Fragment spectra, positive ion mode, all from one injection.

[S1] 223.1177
73.029[100] [C3H5O2+], 89.060[54] [C4H9O2+], 132.959[5], 133.086[17] [C6H13O3+ loss of C3H6O3], 155.975[27], 156.983[11], 174.994[5], 177.956[19], 195.123[10] [C8H19O5+ loss of CO], 200.972[24]
Interpretation: Ion C9H19O6+, likely [M+H]+ of C9H18O6; structure open. Class: Carboxylic acids and derivatives. Estimated probability 0.92. Elutes at 3 s.
Ranked candidates for C9H18O6 [M+H]+: 2-[2-[2-(2-hydroxyethoxy)ethoxy]ethoxy]ethyl formate, O=COCCOCCOCCOCCO, p=62%; none of these, p=38%

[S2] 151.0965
73.029[4] [C3H5O2+ loss of C3H10O2], 86.060[4], 89.060[100] [C4H9O2+ loss of C2H6O2], 92.900[7], 100.025[7], 105.004[5], 111.044[4], 122.019[8], 128.019[15], 132.066[7]
Interpretation: Ion C6H15O4+, likely [M+H]+ of C6H14O4; structure open. Estimated probability 0.96. Elutes at 4 s.
Ranked candidates for C6H14O4 [M+H]+: Triethylene glycol, OCCOCCOCCO, p=56%; none of these, p=44%

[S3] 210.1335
73.029[5] [C3H5O2+], 80.948[23], 84.960[25], 87.044[100] [C4H7O2+], 89.060[9] [C4H9O2+], 103.039[5] [C4H7O3+], 107.070[9] [C4H11O3+], 168.076[12], 175.097[45] [C8H15O4+ loss of H2O + NH3], 201.007[5]
Interpretation: Ion C8H20NO5+, likely [M+NH4]+ of C8H16O5; structure open. Estimated probability 0.98. Elutes at 10 s.
Ranked candidates for C8H16O5 [M+NH4]+: 2-[2-[2-(2-hydroxyethoxy)ethoxy]ethoxy]acetaldehyde, O=CCOCCOCCOCCO, p=9%; 2-(2-hydroxyethoxy)ethyl 4-hydroxybutanoate, O=C(CCCO)OCCOCCO, p=9%; none of these, p=82%

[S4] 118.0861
55.055[7] [C4H7+ loss of CH5NO2], 59.050[82] [C3H7O+ loss of C2H5NO], 60.081[100] [C3H10N+ loss of C2H2O2], 72.081[82] [C4H10N+ loss of CH2O2], 86.035[6]
Interpretation: Composition C5H12NO2+; not identified further. Estimated probability 1.00. Elutes at 15 s.

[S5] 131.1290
60.056[36], 70.065[3], 72.081[100] [C4H10N+ loss of CH5N3], 84.044[2], 86.097[6], 97.076[5], 98.060[28], 114.103[28] [C5H12N3+ loss of NH3], 115.087[34], 131.129[15] [C5H15N4+ precursor]
Interpretation: Ion C5H15N4+, likely [M+H]+ of C5H14N4; structure open. Estimated probability 0.95. Elutes at 15 s.
Ranked candidates for C5H14N4 [M+H]+: Agmatine, N=C(N)NCCCCN, p=20%; none of these, p=80%

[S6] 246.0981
133.076[7] [C8H9N2+], 158.071[6] [C9H8N3+ loss of C2H4N2O2], 159.055[5] [C9H7N2O+ loss of C2H5N3O], 176.082[6] [C9H10N3O+ loss of C2H2N2O], 187.050[37] [C10H7N2O2+ loss of CH5N3], 193.061[20], 203.093[30] [C10H11N4O+ loss of HNCO], 217.072[39] [C10H9N4O2+ loss of CH3N], 229.072[33] [C11H9N4O2+ loss of NH3], 246.098[100] [C11H12N5O2+ precursor]
Interpretation: Ion C11H12N5O2+, likely [M+H]+ of C11H11N5O2; structure open. Estimated probability 1.00. Elutes at 15 s.
Ranked candidates for C11H11N5O2 [M+H]+: N=C1NC(=O)C(=C2CCNC(=O)c3[nH]ccc32)N1, p=58%; NC1=NC(=C2CNC(=O)c3[nH]ccc3C2)C(=O)N1, p=6%; none of these, p=36%

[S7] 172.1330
69.070[5] [C5H9+], 113.060[48] [C6H9O2+ loss of C3H9N], 114.063[1], 126.052[4], 172.133[100] [C9H18NO2+ precursor]
Interpretation: Composition C9H18NO2+; not identified further. Estimated probability 1.00. Elutes at 17 s.
Ranked candidates for C9H18NO2 [M]+: trimethyl-[2-(2-methylprop-2-enoyloxy)ethyl]azanium, C=C(C)C(=O)OCC[N+](C)(C)C, p=7%; 2-but-2-enoyloxyethyl(trimethyl)azanium, CC=CC(=O)OCC[N+](C)(C)C, p=3%; none of these, p=90%

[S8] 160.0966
55.055[1] [C4H7+], 58.065[1] [C3H8N+], 60.081[10] [C3H10N+], 88.076[2] [C4H10NO+ loss of C3H4O2], 90.055[2], 100.076[20] [C5H10NO+ loss of C2H4O2], 101.060[20] [C5H9O2+ loss of C2H5NO], 114.091[4] [C6H12NO+ loss of CH2O2], 116.047[3], 160.097[100] [C7H14NO3+ precursor]
Interpretation: Formula C7H13NO3, ion [M+H]+. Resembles C2:0 N-Acyl 5-aminovaleric acid (CC(=O)NCCCCC(=O)O) but not peak for peak; possibly an isomer. Class: Lipids and lipid-like molecules / Fatty Acyls. Elutes at 17 s.

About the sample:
Source given for the study: environmental samples
MS platform: Q Exactive
Preparation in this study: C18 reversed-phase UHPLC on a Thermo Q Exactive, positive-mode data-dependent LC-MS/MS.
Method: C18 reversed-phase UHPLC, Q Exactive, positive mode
Title: EMP 500 Metabolomics
Repository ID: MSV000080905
